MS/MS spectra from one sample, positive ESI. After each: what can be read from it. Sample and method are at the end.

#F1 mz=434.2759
71.0498;0.147 "C4H7O+"
81.0705;0.089 "C6H9+"
93.0704;0.073 "C7H9+"
95.0860;0.094 "C7H11+"
107.0858;0.073 "C8H11+"
109.1015;0.101 "C8H13+"
121.1012;0.082 "C9H13+"
125.0962;0.248 "C8H13O+"
127.1115;0.060 "C8H15O+"
133.1012;0.534 "C10H13+"
143.1066;0.418 "C8H15O2+"
145.1012;0.093 "C11H13+"
147.1167;0.123 "C11H15+"
149.1324;0.213 "C11H17+"
151.1117;0.055 "C10H15O+"
159.1166;0.072 "C12H15+"
161.1328;0.063 "C12H17+"
167.1430;1.000 "C11H19O+"
175.1489;0.053 "C13H19+"
201.1637;0.125 "C15H21+"
219.1743;0.835 "C15H23O+"
237.1850;0.151 "C15H25O2+ (loss of C6H15NO6)"
Annotation?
Likely formula C21H36O8 ([M+NH4]+, ion C21H40NO8+). Elutes at 5.1 min.

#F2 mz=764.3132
113.0597;0.054 "C6H9O2+"
131.0488;0.159 "C9H7O+"
137.0597;0.623 "C8H9O2+"
151.0389;0.468 "C8H7O3+"
151.0754;0.098 "C9H11O2+"
162.0760;0.089 "C6H12NO4+"
163.0752;0.984 "C10H11O2+"
167.0703;0.076 "C9H11O3+"
175.0754;0.091 "C11H11O2+"
179.0706;0.141 "C10H11O3+"
181.0491;0.117 "C9H9O4+"
191.0701;1.000 "C11H11O3+"
205.0859;0.198 "C12H13O3+"
217.0862;0.055 "C13H13O3+"
235.0970;0.090 "C13H15O4+"
263.0910;0.170 "C14H15O5+"
265.1070;0.063 "C14H17O5+"
355.1181;0.134 "C20H19O6+"
369.1345;0.062 "C21H21O6+"
387.1432;0.309 "C21H23O7+"
517.1858;0.170
549.2095;0.053
Identity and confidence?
Likely formula C37H46O16 ([M+NH4]+, ion C37H50NO16+). Elutes at 5.1 min.

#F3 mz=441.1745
289.0530;0.019 "C9H14NaO9+ (loss of C10H16O)"
355.1726;0.041 "C16H28NaO7+ (loss of C3H2O3)"
397.1830;0.316 "C18H30NaO8+ (loss of CO2)"
441.1731;1.000 "C19H30NaO10+ (precursor)"
Annotation?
Likely formula C19H30O10 ([M+Na]+, ion C19H30NaO10+). Elutes at 5.2 min.

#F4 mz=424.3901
72.0814;0.215 "C4H10N+"
318.2791;0.177
335.3050;0.061 "C21H39N2O+ (loss of C4H11NO)"
336.2893;0.387 "C21H38NO2+ (loss of C4H12N2)"
353.3169;0.061 "C21H41N2O2+ (loss of C4H9N)"
389.3527;0.060 "C25H45N2O+ (loss of H2O + NH3)"
406.3787;0.069 "C25H48N3O+ (loss of H2O)"
407.3630;0.701 "C25H47N2O2+ (loss of NH3)"
424.3895;1.000 "C25H50N3O2+ (precursor)"
Best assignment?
Likely formula C25H49N3O2 ([M+H]+, ion C25H50N3O2+). Elutes at 5.2 min.

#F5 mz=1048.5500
73.0292;0.072 "C3H5O2+"
85.0290;0.193 "C4H5O2+"
97.0289;0.156 "C5H5O2+"
115.0392;0.116 "C5H7O3+"
120.0446;0.612 "C7H6NO+"
129.0549;0.102 "C6H9O3+"
138.0550;1.000 "C7H8NO2+"
147.0657;0.066 "C6H11O4+"
162.0761;0.082 "C6H12NO4+"
180.0657;0.078 "C9H10NO3+"
191.1797;0.056 "C14H23+"
225.0755;0.089 "C11H13O5+"
245.1539;0.087 "C16H21O2+"
266.1013;0.062
270.0973;0.077 "C12H16NO6+"
281.1741;0.090 "C16H25O4+"
284.1136;0.064 "C13H18NO6+"
300.1075;0.092 "C13H18NO7+"
398.1440;0.062 "C18H24NO9+"
416.1566;0.055 "C18H26NO10+"
435.3250;0.113 "C30H43O2+"
453.3365;0.170 "C30H45O3+"
Best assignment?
Composition C54H82NO19+; not identified further. Elutes at 5.2 min.

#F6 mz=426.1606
57.0343;0.056 "C3H5O+"
69.0342;0.048 "C4H5O+"
73.0291;0.247 "C3H5O2+"
85.0290;0.043 "C4H5O2+"
97.0288;0.226 "C5H5O2+"
115.0392;0.260 "C5H7O3+"
133.0497;0.076 "C5H9O4+"
162.0760;1.000 "C6H12NO4+"
204.0866;0.058 "C8H14NO5+"
211.0600;0.159 "C10H11O5+"
229.0703;0.044 "C10H13O6+ (loss of C6H15NO6)"
258.0970;0.052 "C11H16NO6+ (loss of C5H12O6)"
276.1078;0.147 "C11H18NO7+ (loss of C5H10O5)"
294.1182;0.565 "C11H20NO8+ (loss of C5H8O4)"
426.1603;0.276 "C16H28NO12+ (precursor)"
Identity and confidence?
Composition C16H28NO12+; not identified further. Elutes at 5.3 min.

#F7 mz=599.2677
167.0703;0.145 "C9H11O3+"
201.0370;0.202 "C6H10NaO6+"
203.0525;0.382 "C6H12NaO6+"
361.0747;0.043 "C12H18NaO11+"
377.0692;0.043 "C12H18NaO12+"
379.0844;0.374 "C12H20NaO12+"
423.2350;1.000 "C21H36NaO7+ (loss of C6H8O6)"
599.2661;0.221 "C27H44NaO13+ (precursor)"
Best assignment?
Likely formula C27H44O13 ([M+Na]+, ion C27H44NaO13+). Elutes at 5.3 min.

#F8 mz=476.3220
94.0656;0.115 "C6H8N+"
96.0812;0.045 "C6H10N+"
260.2372;0.275 "C18H30N+"
266.2472;0.059 "C17H32NO+"
278.2477;1.000 "C18H32NO+ (loss of C6H14O7)"
296.2582;0.485 "C18H34NO2+ (loss of C6H12O6)"
314.2693;0.055 "C18H36NO3+ (loss of C6H10O5)"
458.3113;0.141 "C24H44NO7+ (loss of H2O)"
476.3211;0.103 "C24H46NO8+ (precursor)"
What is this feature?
Likely formula C24H45NO8 ([M+H]+, ion C24H46NO8+). Elutes at 5.3 min.

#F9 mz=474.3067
94.0654;0.111 "C6H8N+"
264.2323;0.093 "C17H30NO+"
276.2321;1.000 "C18H30NO+ (loss of C6H14O7)"
278.2484;0.045 "C18H32NO+ (loss of C6H12O7)"
294.2427;0.620 "C18H32NO2+ (loss of C6H12O6)"
312.2527;0.094 "C18H34NO3+ (loss of C6H10O5)"
456.2964;0.227 "C24H42NO7+ (loss of H2O)"
474.3061;0.173 "C24H44NO8+ (precursor)"
Annotation?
Likely formula C24H43NO8 ([M+H]+, ion C24H44NO8+). Elutes at 5.3 min.

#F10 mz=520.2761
71.0498;0.177 "C4H7O+"
81.0704;0.252 "C6H9+"
93.0703;0.178 "C7H9+"
105.0187;0.161 "C3H5O4+"
105.0701;0.120 "C8H9+"
107.0858;0.182 "C8H11+"
109.1015;0.116 "C8H13+"
119.0858;0.115 "C9H11+"
121.1013;0.198 "C9H13+"
125.0963;0.598 "C8H13O+"
127.0755;0.159 "C7H11O2+"
133.1013;0.675 "C10H13+"
143.1067;1.000 "C8H15O2+"
145.1012;0.125 "C11H13+"
147.1164;0.346 "C11H15+"
149.1325;0.307 "C11H17+"
159.1171;0.143 "C12H15+"
161.1325;0.127 "C12H17+"
167.1429;0.143 "C11H19O+"
201.1644;0.248 "C15H21+"
219.1742;0.812 "C15H23O+"
237.1849;0.142 "C15H25O2+"
What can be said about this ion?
Likely formula C24H38O11 ([M+NH4]+, ion C24H42NO11+). Elutes at 5.3 min.

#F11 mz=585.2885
201.0371;0.091 "C6H10NaO6+"
203.0525;0.633 "C6H12NaO6+"
405.2245;0.282 "C21H34NaO6+ (loss of C6H12O6)"
407.2401;0.242 "C21H36NaO6+ (loss of C6H10O6)"
585.2879;1.000 "C27H46NaO12+ (precursor)"
What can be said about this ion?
Likely formula C27H46O12 ([M+Na]+, ion C27H46NaO12+). Elutes at 5.4 min.

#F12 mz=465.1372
216.0755;0.068 "C11H13NaO3+•"
217.0835;0.189 "C11H14NaO3+"
227.0521;0.043 "C8H12NaO6+"
271.0420;0.060 "C9H12NaO8+ (loss of C11H14O3)"
303.0501;0.039
379.1361;0.102 "C17H24NaO8+ (loss of C3H2O3)"
403.1334;0.025
421.1466;0.620 "C19H26NaO9+ (loss of CO2)"
465.1366;1.000 "C20H26NaO11+ (precursor)"
What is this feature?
Likely formula C20H26O11 ([M+Na]+, ion C20H26NaO11+). Elutes at 5.4 min.
Possible structures for C20H26O11 [M+Na]+ (probability): CC=Cc1cc(OC)c(OC2OC(COC(=O)CC(=O)O)C(O)C(O)C2O)c(OC)c1 (in silico) (0.18); other (0.82)

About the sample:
Organism: Albizia julibrissin
MS platform: Orbitrap Fusion
Setting: botanical garden, adult live plants
Material: leaf
Data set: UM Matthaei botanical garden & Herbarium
Keywords: Plant peptides
